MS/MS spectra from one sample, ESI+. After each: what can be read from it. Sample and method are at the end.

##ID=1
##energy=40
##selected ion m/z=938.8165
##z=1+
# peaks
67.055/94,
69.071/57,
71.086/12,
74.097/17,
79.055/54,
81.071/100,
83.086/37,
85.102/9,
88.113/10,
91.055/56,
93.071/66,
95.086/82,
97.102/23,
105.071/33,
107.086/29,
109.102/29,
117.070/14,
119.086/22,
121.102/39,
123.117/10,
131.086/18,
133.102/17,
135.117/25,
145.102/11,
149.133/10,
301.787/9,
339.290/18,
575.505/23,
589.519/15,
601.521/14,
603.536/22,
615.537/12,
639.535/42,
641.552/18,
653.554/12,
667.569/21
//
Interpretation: Ion formula C60H108NO6+; adduct and structure open. Confidence 0.93. Retention time: 10.7 min.
Peak assignments: 667.569: C44H75O4+ | 653.554: C43H73O4+ | 615.537: C40H71O4+ | 601.521: C39H69O4+ | 149.133: C11H17+ | 145.102: C11H13+ | 135.117: C10H15+ | 133.102: C10H13+ | 131.086: C10H11+ | 123.117: C9H15+ | 121.102: C9H13+ | 119.086: C9H11+ | 117.070: C9H9+ | 109.102: C8H13+ | 107.086: C8H11+ | 105.071: C8H9+ | 97.102: C7H13+ | 95.086: C7H11+ | 93.071: C7H9+ | 91.055: C7H7+ | 85.102: C6H13+ | 83.086: C6H11+ | 81.071: C6H9+ | 79.055: C6H7+ | 71.086: C5H11+ | 69.071: C5H9+ | 67.055: C5H7+

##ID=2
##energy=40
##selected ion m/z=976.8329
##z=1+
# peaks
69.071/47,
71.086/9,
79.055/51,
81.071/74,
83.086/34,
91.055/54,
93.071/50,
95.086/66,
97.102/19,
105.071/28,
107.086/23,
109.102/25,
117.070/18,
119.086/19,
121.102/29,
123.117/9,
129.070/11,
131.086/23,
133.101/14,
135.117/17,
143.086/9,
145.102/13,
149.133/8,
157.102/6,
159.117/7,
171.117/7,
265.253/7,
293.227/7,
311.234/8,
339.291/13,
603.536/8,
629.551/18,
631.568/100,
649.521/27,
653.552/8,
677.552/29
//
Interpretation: [M+NH4]+ of TG 60:8, C63H106O6 (rule-based lipid annotation). Retention time: 10.7 min.
Peak assignments: 339.291: C21H39O3+ | 293.227: C22H29+ | 159.117: C12H15+ | 157.102: C12H13+ | 149.133: C11H17+ | 145.102: C11H13+ | 143.086: C11H11+ | 135.117: C10H15+ | 133.101: C10H13+ | 131.086: C10H11+ | 129.070: C10H9+ | 123.117: C9H15+ | 121.102: C9H13+ | 119.086: C9H11+ | 117.070: C9H9+ | 109.102: C8H13+ | 107.086: C8H11+ | 105.071: C8H9+ | 97.102: C7H13+ | 95.086: C7H11+ | 93.071: C7H9+ | 91.055: C7H7+ | 83.086: C6H11+ | 81.071: C6H9+ | 79.055: C6H7+ | 71.086: C5H11+ | 69.071: C5H9+

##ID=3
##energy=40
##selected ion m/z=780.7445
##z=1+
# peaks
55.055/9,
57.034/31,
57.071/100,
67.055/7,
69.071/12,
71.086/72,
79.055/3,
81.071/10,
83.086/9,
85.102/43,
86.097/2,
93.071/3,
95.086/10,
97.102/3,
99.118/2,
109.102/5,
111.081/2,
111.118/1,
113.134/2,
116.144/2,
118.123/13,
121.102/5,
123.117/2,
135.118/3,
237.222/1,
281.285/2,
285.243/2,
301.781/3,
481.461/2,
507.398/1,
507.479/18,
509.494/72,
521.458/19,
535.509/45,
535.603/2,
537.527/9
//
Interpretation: Likely formula C49H94O5 ([M+NH4]+, ion C49H98NO5+). Class: Glycerolipids. Confidence 0.95. Retention time: 10.7 min.
Peak assignments: 537.527: C35H69O3+ | 121.102: C9H13+ | 109.102: C8H13+ | 95.086: C7H11+ | 85.102: C6H13+ | 83.086: C6H11+ | 81.071: C6H9+ | 71.086: C5H11+ | 69.071: C5H9+ | 67.055: C5H7+ | 57.071: C4H9+ | 57.034: C3H5O+ | 55.055: C4H7+

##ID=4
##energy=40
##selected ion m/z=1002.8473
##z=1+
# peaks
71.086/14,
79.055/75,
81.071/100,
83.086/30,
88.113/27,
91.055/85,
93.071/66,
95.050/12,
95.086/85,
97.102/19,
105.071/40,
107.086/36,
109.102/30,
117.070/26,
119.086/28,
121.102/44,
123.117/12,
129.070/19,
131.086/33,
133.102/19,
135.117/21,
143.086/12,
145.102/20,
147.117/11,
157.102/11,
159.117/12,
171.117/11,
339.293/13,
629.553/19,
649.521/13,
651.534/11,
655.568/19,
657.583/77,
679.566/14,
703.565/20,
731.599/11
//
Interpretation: Ion formula C65H112NO6+; adduct and structure open. Class: Glycerolipids. Confidence 0.99. Retention time: 10.7 min.
Peak assignments: 655.568: C43H75O4+ | 629.553: C41H73O4+ | 339.293: C24H37N+• | 159.117: C12H15+ | 157.102: C12H13+ | 147.117: C11H15+ | 145.102: C11H13+ | 143.086: C11H11+ | 135.117: C10H15+ | 133.102: C10H13+ | 131.086: C10H11+ | 129.070: C10H9+ | 123.117: C9H15+ | 121.102: C9H13+ | 119.086: C9H11+ | 117.070: C9H9+ | 109.102: C8H13+ | 107.086: C8H11+ | 105.071: C8H9+ | 97.102: C7H13+ | 95.086: C7H11+ | 95.050: C6H7O+ | 93.071: C7H9+ | 91.055: C7H7+ | 83.086: C6H11+ | 81.071: C6H9+ | 79.055: C6H7+ | 71.086: C5H11+

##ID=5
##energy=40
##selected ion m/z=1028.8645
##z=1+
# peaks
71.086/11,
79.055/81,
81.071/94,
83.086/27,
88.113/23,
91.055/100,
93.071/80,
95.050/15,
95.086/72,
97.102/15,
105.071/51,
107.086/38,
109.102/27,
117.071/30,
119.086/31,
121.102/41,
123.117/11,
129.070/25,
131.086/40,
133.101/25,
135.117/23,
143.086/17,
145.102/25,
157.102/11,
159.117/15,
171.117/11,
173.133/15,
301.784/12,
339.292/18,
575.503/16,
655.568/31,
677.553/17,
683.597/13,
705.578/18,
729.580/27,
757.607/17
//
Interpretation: Ion formula C67H114NO6+; adduct and structure open. Class: Glycerolipids. Confidence 0.92. Retention time: 10.8 min.
Peak assignments: 757.607: C50H79NO4+• | 677.553: C45H73O4+ | 655.568: C43H75O4+ | 339.292: C21H39O3+ | 173.133: C13H17+ | 171.117: C13H15+ | 159.117: C12H15+ | 157.102: C12H13+ | 145.102: C11H13+ | 143.086: C11H11+ | 135.117: C10H15+ | 133.101: C10H13+ | 131.086: C10H11+ | 129.070: C10H9+ | 123.117: C9H15+ | 121.102: C9H13+ | 119.086: C9H11+ | 117.071: C9H9+ | 109.102: C8H13+ | 107.086: C8H11+ | 105.071: C8H9+ | 97.102: C7H13+ | 95.086: C7H11+ | 95.050: C6H7O+ | 93.071: C7H9+ | 91.055: C7H7+ | 83.086: C6H11+ | 81.071: C6H9+ | 79.055: C6H7+ | 71.086: C5H11+

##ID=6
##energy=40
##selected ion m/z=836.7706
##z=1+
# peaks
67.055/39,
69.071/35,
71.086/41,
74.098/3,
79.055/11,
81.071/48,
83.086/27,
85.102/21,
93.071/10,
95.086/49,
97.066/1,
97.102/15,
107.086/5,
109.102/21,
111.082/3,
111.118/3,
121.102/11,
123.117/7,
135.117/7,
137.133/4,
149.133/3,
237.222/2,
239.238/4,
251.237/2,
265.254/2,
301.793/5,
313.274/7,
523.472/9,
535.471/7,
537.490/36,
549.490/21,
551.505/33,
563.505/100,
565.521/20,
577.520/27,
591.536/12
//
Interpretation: Lipid: TG 49:1 (C52H98O6, [M+NH4]+). Retention time: 10.8 min.
Peak assignments: 549.490: C35H65O4+ | 537.490: C34H65O4+ | 135.117: C10H15+ | 123.117: C9H15+ | 121.102: C9H13+ | 109.102: C8H13+ | 107.086: C8H11+ | 97.102: C7H13+ | 95.086: C7H11+ | 93.071: C7H9+ | 85.102: C6H13+ | 83.086: C6H11+ | 81.071: C6H9+ | 79.055: C6H7+ | 71.086: C5H11+ | 69.071: C5H9+ | 67.055: C5H7+

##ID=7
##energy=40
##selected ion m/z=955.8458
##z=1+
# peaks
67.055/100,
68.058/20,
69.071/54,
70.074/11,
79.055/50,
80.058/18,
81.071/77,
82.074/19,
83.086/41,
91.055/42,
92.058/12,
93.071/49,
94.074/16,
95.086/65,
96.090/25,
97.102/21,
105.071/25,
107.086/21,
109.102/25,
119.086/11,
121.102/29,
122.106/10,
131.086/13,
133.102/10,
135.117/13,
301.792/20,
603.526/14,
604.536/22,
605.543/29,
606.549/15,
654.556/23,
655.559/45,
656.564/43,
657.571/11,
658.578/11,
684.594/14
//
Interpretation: Ion formula C60H111N2O6+; adduct and structure open. This ion alone may not settle the call. Confidence 0.92. Retention time: 10.8 min.
Peak assignments: 656.564: C42H74NO4+ | 655.559: C42H73NO4+• | 606.549: C38H72NO4+ | 605.543: C38H71NO4+• | 603.526: C38H69NO4+• | 135.117: C10H15+ | 133.102: C10H13+ | 131.086: C10H11+ | 121.102: C9H13+ | 119.086: C9H11+ | 109.102: C8H13+ | 107.086: C8H11+ | 105.071: C8H9+ | 97.102: C7H13+ | 95.086: C7H11+ | 93.071: C7H9+ | 91.055: C7H7+ | 83.086: C6H11+ | 81.071: C6H9+ | 79.055: C6H7+ | 69.071: C5H9+ | 67.055: C5H7+

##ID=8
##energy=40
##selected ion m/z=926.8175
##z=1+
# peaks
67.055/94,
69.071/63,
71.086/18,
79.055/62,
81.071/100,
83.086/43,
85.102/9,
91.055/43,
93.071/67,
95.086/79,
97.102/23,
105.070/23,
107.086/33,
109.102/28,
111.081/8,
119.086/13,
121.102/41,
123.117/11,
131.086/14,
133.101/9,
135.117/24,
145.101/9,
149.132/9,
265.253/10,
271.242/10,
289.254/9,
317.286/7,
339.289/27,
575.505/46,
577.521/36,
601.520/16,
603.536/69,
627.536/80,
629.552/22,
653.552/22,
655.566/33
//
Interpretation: Level 3: TG 56:5 | C59H104O6 | [M+NH4]+. Retention time: 10.8 min.
Peak assignments: 317.286: C22H37O+ | 289.254: C20H33O+ | 135.117: C10H15+ | 133.101: C10H13+ | 131.086: C10H11+ | 123.117: C9H15+ | 121.102: C9H13+ | 119.086: C9H11+ | 111.081: C7H11O+ | 109.102: C8H13+ | 107.086: C8H11+ | 105.070: C8H9+ | 97.102: C7H13+ | 95.086: C7H11+ | 93.071: C7H9+ | 91.055: C7H7+ | 85.102: C6H13+ | 83.086: C6H11+ | 81.071: C6H9+ | 79.055: C6H7+ | 71.086: C5H11+ | 69.071: C5H9+ | 67.055: C5H7+

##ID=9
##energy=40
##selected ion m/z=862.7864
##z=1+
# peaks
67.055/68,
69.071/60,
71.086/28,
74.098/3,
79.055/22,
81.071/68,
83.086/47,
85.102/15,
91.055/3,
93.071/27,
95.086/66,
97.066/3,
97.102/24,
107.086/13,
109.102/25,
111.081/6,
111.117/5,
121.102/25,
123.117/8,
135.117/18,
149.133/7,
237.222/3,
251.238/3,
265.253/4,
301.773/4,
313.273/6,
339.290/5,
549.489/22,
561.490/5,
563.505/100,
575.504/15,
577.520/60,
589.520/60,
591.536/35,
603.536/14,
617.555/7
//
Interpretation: [M+NH4]+ of TG 51:2, C54H100O6 (rule-based lipid annotation). Retention time: 10.8 min.
Peak assignments: 617.555: C40H73O4+ | 561.490: C36H65O4+ | 149.133: C11H17+ | 135.117: C10H15+ | 123.117: C9H15+ | 121.102: C9H13+ | 111.117: C8H15+ | 111.081: C7H11O+ | 109.102: C8H13+ | 107.086: C8H11+ | 97.102: C7H13+ | 95.086: C7H11+ | 93.071: C7H9+ | 85.102: C6H13+ | 83.086: C6H11+ | 81.071: C6H9+ | 79.055: C6H7+ | 71.086: C5H11+ | 69.071: C5H9+ | 67.055: C5H7+

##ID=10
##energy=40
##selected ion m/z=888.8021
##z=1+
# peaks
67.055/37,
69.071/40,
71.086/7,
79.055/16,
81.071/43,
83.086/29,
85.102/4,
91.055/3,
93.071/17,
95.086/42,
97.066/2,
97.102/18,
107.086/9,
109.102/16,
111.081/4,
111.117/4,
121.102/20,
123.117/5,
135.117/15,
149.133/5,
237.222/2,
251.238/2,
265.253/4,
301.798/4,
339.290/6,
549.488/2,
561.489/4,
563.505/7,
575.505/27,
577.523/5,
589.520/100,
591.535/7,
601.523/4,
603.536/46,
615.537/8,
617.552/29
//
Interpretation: triacylglycerol; TG 53:3; C56H102O6; [M+NH4]+. Retention time: 10.8 min.
Peak assignments: 615.537: C40H71O4+ | 577.523: C37H69O4+ | 149.133: C11H17+ | 135.117: C10H15+ | 123.117: C9H15+ | 121.102: C9H13+ | 111.117: C8H15+ | 111.081: C7H11O+ | 109.102: C8H13+ | 107.086: C8H11+ | 97.102: C7H13+ | 95.086: C7H11+ | 93.071: C7H9+ | 83.086: C6H11+ | 81.071: C6H9+ | 79.055: C6H7+ | 71.086: C5H11+ | 69.071: C5H9+ | 67.055: C5H7+

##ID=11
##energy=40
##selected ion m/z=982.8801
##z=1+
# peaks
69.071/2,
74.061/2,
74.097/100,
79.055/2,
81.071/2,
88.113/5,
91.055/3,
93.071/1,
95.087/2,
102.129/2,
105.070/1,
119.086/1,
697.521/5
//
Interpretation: Ion formula C63H116NO6+; adduct and structure open. Class: Glycerolipids. Confidence 0.97. Retention time: 10.8 min.

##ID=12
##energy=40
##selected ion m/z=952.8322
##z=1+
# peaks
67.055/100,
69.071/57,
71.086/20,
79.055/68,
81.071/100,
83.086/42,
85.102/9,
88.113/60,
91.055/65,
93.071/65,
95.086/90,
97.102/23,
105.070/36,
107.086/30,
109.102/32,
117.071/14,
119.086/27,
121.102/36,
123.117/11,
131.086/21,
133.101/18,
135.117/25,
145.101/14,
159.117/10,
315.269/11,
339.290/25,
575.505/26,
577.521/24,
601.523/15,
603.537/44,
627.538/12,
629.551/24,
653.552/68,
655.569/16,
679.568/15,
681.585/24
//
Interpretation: Ion formula C61H110NO6+; adduct and structure open. Class: Glycerolipids. Confidence 1.00. Retention time: 10.9 min.
Peak assignments: 681.585: C45H77O4+ | 679.568: C45H75O4+ | 655.569: C43H75O4+ | 627.538: C41H71O4+ | 603.537: C39H71O4+ | 601.523: C39H69O4+ | 577.521: C37H69O4+ | 315.269: C22H35O+ | 159.117: C12H15+ | 145.101: C11H13+ | 135.117: C10H15+ | 133.101: C10H13+ | 131.086: C10H11+ | 123.117: C9H15+ | 121.102: C9H13+ | 119.086: C9H11+ | 117.071: C9H9+ | 109.102: C8H13+ | 107.086: C8H11+ | 105.070: C8H9+ | 97.102: C7H13+ | 95.086: C7H11+ | 93.071: C7H9+ | 91.055: C7H7+ | 85.102: C6H13+ | 83.086: C6H11+ | 81.071: C6H9+ | 79.055: C6H7+ | 71.086: C5H11+ | 69.071: C5H9+ | 67.055: C5H7+

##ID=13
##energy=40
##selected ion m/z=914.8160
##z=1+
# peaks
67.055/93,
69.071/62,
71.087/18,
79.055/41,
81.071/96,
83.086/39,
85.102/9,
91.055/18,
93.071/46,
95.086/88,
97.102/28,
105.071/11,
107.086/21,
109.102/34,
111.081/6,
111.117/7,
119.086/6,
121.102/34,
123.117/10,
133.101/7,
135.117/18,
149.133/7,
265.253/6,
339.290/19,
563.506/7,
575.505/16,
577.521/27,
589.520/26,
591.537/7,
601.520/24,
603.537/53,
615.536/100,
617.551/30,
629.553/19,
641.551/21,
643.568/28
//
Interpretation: triacylglycerol; TG 55:4; C58H104O6; [M+NH4]+. Retention time: 10.9 min.
Peak assignments: 629.553: C41H73O4+ | 603.537: C39H71O4+ | 591.537: C38H71O4+ | 563.506: C36H67O4+ | 149.133: C11H17+ | 135.117: C10H15+ | 133.101: C10H13+ | 123.117: C9H15+ | 121.102: C9H13+ | 119.086: C9H11+ | 111.117: C8H15+ | 111.081: C7H11O+ | 109.102: C8H13+ | 107.086: C8H11+ | 105.071: C8H9+ | 97.102: C7H13+ | 95.086: C7H11+ | 93.071: C7H9+ | 91.055: C7H7+ | 85.102: C6H13+ | 83.086: C6H11+ | 81.071: C6H9+ | 79.055: C6H7+ | 71.087: C5H11+ | 69.071: C5H9+ | 67.055: C5H7+

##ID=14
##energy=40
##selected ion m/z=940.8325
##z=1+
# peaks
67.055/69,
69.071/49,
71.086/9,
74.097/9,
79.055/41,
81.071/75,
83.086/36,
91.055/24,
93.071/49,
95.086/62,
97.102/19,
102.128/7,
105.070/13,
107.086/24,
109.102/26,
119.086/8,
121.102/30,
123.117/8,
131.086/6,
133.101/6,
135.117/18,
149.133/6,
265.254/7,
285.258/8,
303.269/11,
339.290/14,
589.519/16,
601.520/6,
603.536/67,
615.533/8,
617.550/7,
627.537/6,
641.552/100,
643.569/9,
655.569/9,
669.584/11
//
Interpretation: Level 3: TG 57:5 | C60H106O6 | [M+NH4]+. Retention time: 10.9 min.
Peak assignments: 669.584: C44H77O4+ | 655.569: C43H75O4+ | 643.569: C42H75O4+ | 303.269: C21H35O+ | 265.254: C18H33O+ | 149.133: C11H17+ | 135.117: C10H15+ | 133.101: C10H13+ | 131.086: C10H11+ | 123.117: C9H15+ | 121.102: C9H13+ | 119.086: C9H11+ | 109.102: C8H13+ | 107.086: C8H11+ | 105.070: C8H9+ | 102.128: C6H16N+ | 97.102: C7H13+ | 95.086: C7H11+ | 93.071: C7H9+ | 91.055: C7H7+ | 83.086: C6H11+ | 81.071: C6H9+ | 79.055: C6H7+ | 74.097: C4H12N+ | 71.086: C5H11+ | 69.071: C5H9+ | 67.055: C5H7+

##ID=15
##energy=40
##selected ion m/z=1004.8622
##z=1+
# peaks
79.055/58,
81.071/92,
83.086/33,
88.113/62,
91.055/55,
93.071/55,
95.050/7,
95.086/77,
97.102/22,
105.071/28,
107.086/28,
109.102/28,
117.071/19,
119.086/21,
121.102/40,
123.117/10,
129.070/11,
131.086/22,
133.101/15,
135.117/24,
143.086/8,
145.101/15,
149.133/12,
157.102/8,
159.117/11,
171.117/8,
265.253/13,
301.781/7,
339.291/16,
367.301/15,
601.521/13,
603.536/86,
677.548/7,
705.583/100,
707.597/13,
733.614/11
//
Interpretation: Ion formula C63H115NNaO6+; adduct and structure open. This ion alone may not settle the call. Confidence 0.94. Retention time: 10.9 min.
Peak assignments: 733.614: C47H82NaO4+ | 705.583: C45H78NaO4+ | 603.536: C37H72NaO4+ | 367.301: C24H40NaO+ | 339.291: C21H39O3+ | 265.253: C16H34NaO+ | 159.117: C12H15+ | 157.102: C12H13+ | 149.133: C11H17+ | 145.101: C11H13+ | 143.086: C11H11+ | 135.117: C10H15+ | 133.101: C10H13+ | 131.086: C10H11+ | 129.070: C10H9+ | 123.117: C9H15+ | 121.102: C9H13+ | 119.086: C9H11+ | 117.071: C9H9+ | 109.102: C8H13+ | 107.086: C8H11+ | 105.071: C8H9+ | 97.102: C7H13+ | 95.086: C7H11+ | 95.050: C6H7O+ | 93.071: C7H9+ | 91.055: C7H7+ | 88.113: C5H14N+ | 83.086: C6H11+ | 81.071: C6H9+ | 79.055: C6H7+

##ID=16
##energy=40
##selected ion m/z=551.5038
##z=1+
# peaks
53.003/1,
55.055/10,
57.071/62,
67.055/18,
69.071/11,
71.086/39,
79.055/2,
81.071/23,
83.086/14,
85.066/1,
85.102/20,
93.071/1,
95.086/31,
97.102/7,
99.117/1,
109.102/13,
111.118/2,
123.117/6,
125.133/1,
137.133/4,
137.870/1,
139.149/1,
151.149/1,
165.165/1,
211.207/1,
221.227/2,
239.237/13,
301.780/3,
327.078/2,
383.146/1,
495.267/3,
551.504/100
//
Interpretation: Ion formula C35H67O4+; adduct and structure open. Class: Glycerolipids. Confidence 1.00. Retention time: 10.9 min.
Peak assignments: 551.504: C35H67O4+ precursor | 137.133: C10H17+ | 123.117: C9H15+ | 109.102: C8H13+ | 97.102: C7H13+ | 95.086: C7H11+ | 85.102: C6H13+ | 83.086: C6H11+ | 81.071: C6H9+ | 71.086: C5H11+ | 69.071: C5H9+ | 67.055: C5H7+ | 57.071: C4H9+ | 55.055: C4H7+

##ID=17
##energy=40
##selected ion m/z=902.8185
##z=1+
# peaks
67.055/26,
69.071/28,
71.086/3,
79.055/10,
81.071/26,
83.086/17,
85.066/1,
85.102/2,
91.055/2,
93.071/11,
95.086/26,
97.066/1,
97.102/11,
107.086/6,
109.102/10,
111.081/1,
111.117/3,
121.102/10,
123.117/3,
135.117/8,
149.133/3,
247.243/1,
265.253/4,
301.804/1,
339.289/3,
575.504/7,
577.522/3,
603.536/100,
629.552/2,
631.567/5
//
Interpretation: Level 3: TG 54:3 | C57H104O6 | [M+NH4]+. Retention time: 10.9 min.
Peak assignments: 135.117: C10H15+ | 121.102: C9H13+ | 109.102: C8H13+ | 107.086: C8H11+ | 97.102: C7H13+ | 95.086: C7H11+ | 93.071: C7H9+ | 83.086: C6H11+ | 81.071: C6H9+ | 79.055: C6H7+ | 69.071: C5H9+ | 67.055: C5H7+

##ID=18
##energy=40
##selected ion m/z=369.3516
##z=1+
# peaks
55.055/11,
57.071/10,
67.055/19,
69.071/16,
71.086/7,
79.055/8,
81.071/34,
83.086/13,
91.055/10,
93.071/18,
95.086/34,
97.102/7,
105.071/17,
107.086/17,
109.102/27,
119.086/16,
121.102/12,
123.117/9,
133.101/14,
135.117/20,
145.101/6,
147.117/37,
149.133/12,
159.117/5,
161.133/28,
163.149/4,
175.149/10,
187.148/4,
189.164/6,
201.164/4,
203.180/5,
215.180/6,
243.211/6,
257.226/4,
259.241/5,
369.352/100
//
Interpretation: Ion formula C27H45+; adduct and structure open. Confidence 1.00. Retention time: 11.0 min.
Peak assignments: 369.352: C27H45+ precursor | 215.180: C16H23+ | 203.180: C15H23+ | 201.164: C15H21+ | 189.164: C14H21+ | 175.149: C13H19+ | 163.149: C12H19+ | 161.133: C12H17+ | 159.117: C12H15+ | 149.133: C11H17+ | 147.117: C11H15+ | 145.101: C11H13+ | 135.117: C10H15+ | 133.101: C10H13+ | 123.117: C9H15+ | 121.102: C9H13+ | 119.086: C9H11+ | 109.102: C8H13+ | 107.086: C8H11+ | 105.071: C8H9+ | 97.102: C7H13+ | 95.086: C7H11+ | 93.071: C7H9+ | 91.055: C7H7+ | 83.086: C6H11+ | 81.071: C6H9+ | 79.055: C6H7+ | 71.086: C5H11+ | 69.071: C5H9+ | 67.055: C5H7+ | 57.071: C4H9+ | 55.055: C4H7+
Chance of each structure: Cholestan-3-One, CC(C)CCCC(C)C1CCC2C3CCC4CC(=O)CCC4(C)C3CCC12C as [M+H-H2O]+ 18% | 5-beta-cholestan-3-beta,6-beta-diol, CC(C)CCCC(C)C1CCC2C3CC(O)C4CC(O)CCC4(C)C3CCC12C as [M+H-2H2O]+ 7% | 5beta-cholestane-3alpha,7alpha-diol, CC(C)CCCC(C)C1CCC2C3C(O)CC4CC(O)CCC4(C)C3CCC12C as [M+H-2H2O]+ 6% | 5alpha-Hydroxycholesterol, CC(C)CCCC(C)C1CCC2C3CCC4(O)CC(O)CCC4(C)C3CCC12C as [M+H-2H2O]+ 6% | CC(C)CCCC(C)C1CCC2C3CCC4CC(O)CC(O)C4(C)C3CCC12C as [M+H-2H2O]+ 5% | not listed 58%

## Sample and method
Organism: Homo sapiens
Mass spectrometer: Thermo Q Exactive HF hybrid Orbitrap
Sample: treatment: mock infection (DMEM only); material: A549 cells; time: 4 days; strain: A549
Data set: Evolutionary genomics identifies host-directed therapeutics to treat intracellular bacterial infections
